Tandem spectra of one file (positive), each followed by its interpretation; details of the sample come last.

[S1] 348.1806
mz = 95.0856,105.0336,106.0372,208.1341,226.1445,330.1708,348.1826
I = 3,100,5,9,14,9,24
annotation = -,C7H5O+,-,C12H18NO2+,C12H20NO3+,C19H24NO4+,C19H26NO5+ precursor
The ion is C19H26NO5+. Class: Benzene and substituted derivatives. RT 4.8 min.

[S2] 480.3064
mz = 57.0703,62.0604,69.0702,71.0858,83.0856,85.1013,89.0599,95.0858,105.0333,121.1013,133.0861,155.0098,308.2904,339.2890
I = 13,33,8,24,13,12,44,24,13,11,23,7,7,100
annotation = C4H9+,C2H8NO+,C5H9+,C5H11+,C6H11+,C6H13+,C4H9O2+,C7H11+,C7H5O+,C9H13+,C6H13O3+,C3H8O5P+,-,C21H39O3+
Level 3: LPE 18:1 | C23H46NO7P | [M+H]+. RT 6.4 min.

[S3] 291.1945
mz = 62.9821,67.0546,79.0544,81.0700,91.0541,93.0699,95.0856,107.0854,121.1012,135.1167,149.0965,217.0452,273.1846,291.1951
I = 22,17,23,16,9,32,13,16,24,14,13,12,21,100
annotation = -,C5H7+,C6H7+,C6H9+,C7H7+,C7H9+,C7H11+,C8H11+,C9H13+,C10H15+,C10H13O+,-,C18H25O2+,C18H27O3+ precursor
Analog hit: FA 18:3;O | [M+H-H2O]+ | delta +13.9793 | +O -H2. That gives C18H27O3+. Likely change: CH2 oxidized to a carbonyl. The link is tentative. RT 5.1 min.

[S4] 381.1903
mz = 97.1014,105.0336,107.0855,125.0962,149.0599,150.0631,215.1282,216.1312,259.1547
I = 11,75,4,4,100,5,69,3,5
annotation = C7H13+,C7H5O+,-,-,C9H9O2+,-,C11H19O4+,-,C13H23O5+
Likely formula C20H28O7 ([M+H]+, ion C20H29O7+). Class: Benzene and substituted derivatives. RT 5.3 min.
Chance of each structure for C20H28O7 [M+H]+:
O=C(O)CCCCCCCC(=O)OCCOCCOC(=O)c1ccccc1 (in silico) (0.20)
other (0.80)

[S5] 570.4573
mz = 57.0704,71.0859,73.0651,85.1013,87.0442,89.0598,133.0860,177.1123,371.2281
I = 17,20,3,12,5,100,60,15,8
annotation = C4H9+,C5H11+,-,C6H13+,C4H7O2+,C4H9O2+,C6H13O3+,C8H17O4+,C16H35O9+
Likely formula C29H60O9 ([M+NH4]+, ion C29H64NO9+). Class: Organooxygen compounds. RT 7.4 min.
Chance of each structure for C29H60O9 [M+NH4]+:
CCCCCCCCCCCC(C)OCCOCCOCCOCCOCCOCCOCCOCCO (0.26)
CCCCCCCCCCCCCOCCOCCOCCOCCOCCOCCOCCOCCO (0.14)
CCCCCCCCCCC(CC)OCCOCCOCCOCCOCCOCCOCCOCCO (in silico) (0.04)
CCCCCCC(CCCCCC)OCCOCCOCCOCCOCCOCCOCCOCCO (in silico) (0.03)
other (0.53)

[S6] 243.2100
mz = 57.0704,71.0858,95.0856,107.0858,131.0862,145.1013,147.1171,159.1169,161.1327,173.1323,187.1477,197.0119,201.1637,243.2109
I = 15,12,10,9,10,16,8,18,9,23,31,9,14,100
annotation = C4H9+,C5H11+,C7H11+,C8H11+,C10H11+,C11H13+,C11H15+,C12H15+,C12H17+,C13H17+,C14H19+,-,C15H21+,C18H27+ precursor
The ion is C18H27+. RT 5.9 min.
Chance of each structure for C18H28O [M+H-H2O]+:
CCC=CCC=CCC=CC=CC(O)CC=CCC (in silico) (0.04)
CCC=CCC=CC=CC(O)CC=CCC=CCC (in silico) (0.03)
CCC=CCC=CCC=CCC=CC=CC(O)CC (in silico) (0.03)
other (0.90)

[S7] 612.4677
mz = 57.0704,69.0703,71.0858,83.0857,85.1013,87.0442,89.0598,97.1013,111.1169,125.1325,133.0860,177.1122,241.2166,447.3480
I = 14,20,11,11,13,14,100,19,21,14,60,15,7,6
annotation = C4H9+,C5H9+,C5H11+,C6H11+,C6H13+,C4H7O2+,C4H9O2+,C7H13+,C8H15+,C9H17+,C6H13O3+,C8H17O4+,-,-
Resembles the [M+NH4]+ spectrum of Polidocanol (CCCCCCCCCCCCOCCOCCOCCOCCOCCOCCOCCOCCOCCO, m/z 600.4681); the precursor differs by +C. Ion C31H66NO10+, neutral C31H62O10. The formula is firmer than the structure. RT 6.8 min.

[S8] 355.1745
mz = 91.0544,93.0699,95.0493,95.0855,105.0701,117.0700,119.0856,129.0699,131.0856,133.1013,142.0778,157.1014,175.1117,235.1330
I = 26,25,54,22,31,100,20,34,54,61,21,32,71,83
annotation = C7H7+,C7H9+,C6H7O+,C7H11+,C8H9+,C9H9+,C9H11+,C10H9+,C10H11+,C10H13+,C11H10+•,C12H13+,C12H15O+,C14H19O3+
Likely formula C18H26O7 ([M+H]+, ion C18H27O7+). RT 4.5 min.

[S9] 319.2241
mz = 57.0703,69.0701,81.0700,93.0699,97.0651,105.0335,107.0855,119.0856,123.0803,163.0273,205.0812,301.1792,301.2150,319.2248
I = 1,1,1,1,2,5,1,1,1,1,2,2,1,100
annotation = C4H9+,C5H9+,C6H9+,C7H9+,C6H9O+,C7H5O+,C8H11+,C9H11+,C8H11O+,-,-,-,C18H30NaO2+,C18H32NaO3+ precursor
The ion is C18H32NaO3+. This ion alone may not settle the call. RT 5.2 min.

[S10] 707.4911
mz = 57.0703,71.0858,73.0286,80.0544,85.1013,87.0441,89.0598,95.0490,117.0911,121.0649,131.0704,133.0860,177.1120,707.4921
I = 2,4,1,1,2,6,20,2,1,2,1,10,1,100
annotation = C4H9+,C5H11+,C3H5O2+,-,C6H13+,C4H7O2+,C4H9O2+,C6H7O+,C6H13O2+,C8H9O+,C6H11O3+,C6H13O3+,C8H17O4+,C35H72NaO12+ precursor
Likely formula C35H72O12 ([M+Na]+, ion C35H72NaO12+). Class: Organooxygen compounds. This ion alone may not settle the call. RT 6.9 min.

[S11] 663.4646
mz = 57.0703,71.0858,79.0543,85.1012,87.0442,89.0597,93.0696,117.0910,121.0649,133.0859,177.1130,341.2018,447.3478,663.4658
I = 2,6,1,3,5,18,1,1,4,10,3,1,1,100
annotation = C4H9+,C5H11+,C6H7+,C6H13+,C4H7O2+,C4H9O2+,C7H9+,C6H13O2+,C8H9O+,C6H13O3+,C8H17O4+,-,-,C33H68NaO11+ precursor
Likely formula C33H68O11 ([M+Na]+, ion C33H68NaO11+). Class: Organooxygen compounds. This ion alone may not settle the call. RT 6.9 min.

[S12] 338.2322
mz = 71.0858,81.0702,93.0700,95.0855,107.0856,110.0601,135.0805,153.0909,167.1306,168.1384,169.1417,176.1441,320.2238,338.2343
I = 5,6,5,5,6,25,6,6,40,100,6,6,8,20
annotation = C5H11+,C6H9+,C7H9+,C7H11+,C8H11+,C6H8NO+,C9H11O+,C9H13O2+,-,C10H18NO+,-,C12H18N+,-,C19H32NO4+ precursor
The ion is C19H32NO4+. RT 5.0 min.

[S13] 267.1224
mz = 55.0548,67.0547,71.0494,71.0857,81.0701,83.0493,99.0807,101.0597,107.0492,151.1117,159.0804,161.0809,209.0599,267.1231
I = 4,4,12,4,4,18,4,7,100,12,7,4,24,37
annotation = C4H7+,C5H7+,C4H7O+,C5H11+,C6H9+,C5H7O+,-,C5H9O2+,C7H7O+,C10H15O+,C11H11O+,C7H13O4+,-,C14H19O5+ precursor
The ion is C14H19O5+. RT 5.3 min.

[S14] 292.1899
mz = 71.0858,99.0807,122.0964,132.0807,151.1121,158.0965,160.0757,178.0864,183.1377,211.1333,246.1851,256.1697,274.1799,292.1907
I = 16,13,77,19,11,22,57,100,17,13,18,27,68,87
annotation = C5H11+,C6H11O+,C8H12N+,C9H10N+,C10H15O+,C11H12N+,C10H10NO+,C10H12NO2+,C11H19O2+,C12H19O3+,C16H24NO+,C17H22NO+,C17H24NO2+,C17H26NO3+ precursor
Likely formula C17H25NO3 ([M+H]+, ion C17H26NO3+). RT 5.9 min.

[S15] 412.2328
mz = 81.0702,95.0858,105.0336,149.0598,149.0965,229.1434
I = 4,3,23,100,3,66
annotation = C6H9+,-,C7H5O+,C9H9O2+,-,C12H21O4+
Likely formula C21H30O7 ([M+NH4]+, ion C21H34NO7+). Class: Benzene and substituted derivatives. RT 6.3 min.
Chance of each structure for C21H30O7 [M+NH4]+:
O=C(O)CCCCCCCCC(=O)OCCOCCOC(=O)c1ccccc1 (in silico) (0.12)
other (0.88)

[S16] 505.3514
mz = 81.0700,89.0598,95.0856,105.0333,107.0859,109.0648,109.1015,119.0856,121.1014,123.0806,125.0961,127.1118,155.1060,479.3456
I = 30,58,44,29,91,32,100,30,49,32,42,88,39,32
annotation = C6H9+,-,C7H11+,C7H5O+,C8H11+,C7H9O+,C8H13+,C9H11+,C9H13+,C8H11O+,C8H13O+,C8H15O+,C9H15O2+,-
Likely formula C30H48O6 ([M+H]+, ion C30H49O6+). RT 4.9 min.

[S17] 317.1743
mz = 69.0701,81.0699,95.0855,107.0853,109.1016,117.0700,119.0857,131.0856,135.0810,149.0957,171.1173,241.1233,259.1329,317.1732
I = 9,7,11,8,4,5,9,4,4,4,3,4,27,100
annotation = C5H9+,C6H9+,C7H11+,C8H11+,C8H13+,C9H9+,C9H11+,C10H11+,C9H11O+,C10H13O+,C13H15+,C16H17O2+,C16H19O3+,C19H25O4+ precursor
Ion formula probably C19H25O4+. RT 4.6 min.

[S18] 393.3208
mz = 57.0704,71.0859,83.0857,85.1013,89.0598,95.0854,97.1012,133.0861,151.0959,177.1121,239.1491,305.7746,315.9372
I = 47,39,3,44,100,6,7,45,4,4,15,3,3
annotation = C4H9+,C5H11+,-,C6H13+,-,C7H11+,C7H13+,-,C6H15O4+,-,C10H23O6+,-,-
The ion is C21H45O6+. Class: Organooxygen compounds. RT 6.4 min.

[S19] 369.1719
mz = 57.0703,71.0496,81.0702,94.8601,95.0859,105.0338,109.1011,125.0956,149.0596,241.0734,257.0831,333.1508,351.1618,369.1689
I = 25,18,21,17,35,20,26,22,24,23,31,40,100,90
annotation = C4H9+,C4H7O+,C6H9+,-,C7H11+,-,C8H13+,C8H13O+,C9H9O2+,-,C13H10FN4O+,C20H18FN4+,C20H20FN4O+,C20H22FN4O2+ precursor
Formula only (level 4): C20H21FN4O2, [M+H]+. RT 5.4 min.

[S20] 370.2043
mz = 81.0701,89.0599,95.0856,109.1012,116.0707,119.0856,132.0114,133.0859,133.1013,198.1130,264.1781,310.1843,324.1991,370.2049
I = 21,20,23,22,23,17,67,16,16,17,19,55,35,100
annotation = C6H9+,-,C7H11+,C8H13+,C5H10NO2+,C9H11+,C4H6NO2S+,-,C10H13+,C10H16NO3+,C16H26NS+,C17H28NO2S+,C18H30NO2S+,C19H32NO4S+ precursor
Likely formula C19H31NO4S ([M+H]+, ion C19H32NO4S+). Class: Carboxylic acids and derivatives. RT 5.0 min.

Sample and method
Species: Homo sapiens
Acquired on: Q Exactive
Study design: Study assesses how swabs used for collecting fecal samples affect LC-MS metabolomics. Swab types S1, S2 and S3 were extracted with water, ethanol or methanol at different concentrations, alongside swab-free blanks and fecal dilution series.
Preparation in this study: Swabs extracted with 100% water, 50% or 90% ethanol, or 50% or 90% methanol; C18 reversed-phase UHPLC, Q Exactive, positive mode LC-MS/MS.
Material: feces
Swab type: S2
Method: C18 RP-UHPLC Q Exactive positive
Extract: 100% water
Study: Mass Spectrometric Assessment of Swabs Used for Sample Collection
Keywords: Swab, metabolomics, GNPS, feces
Repository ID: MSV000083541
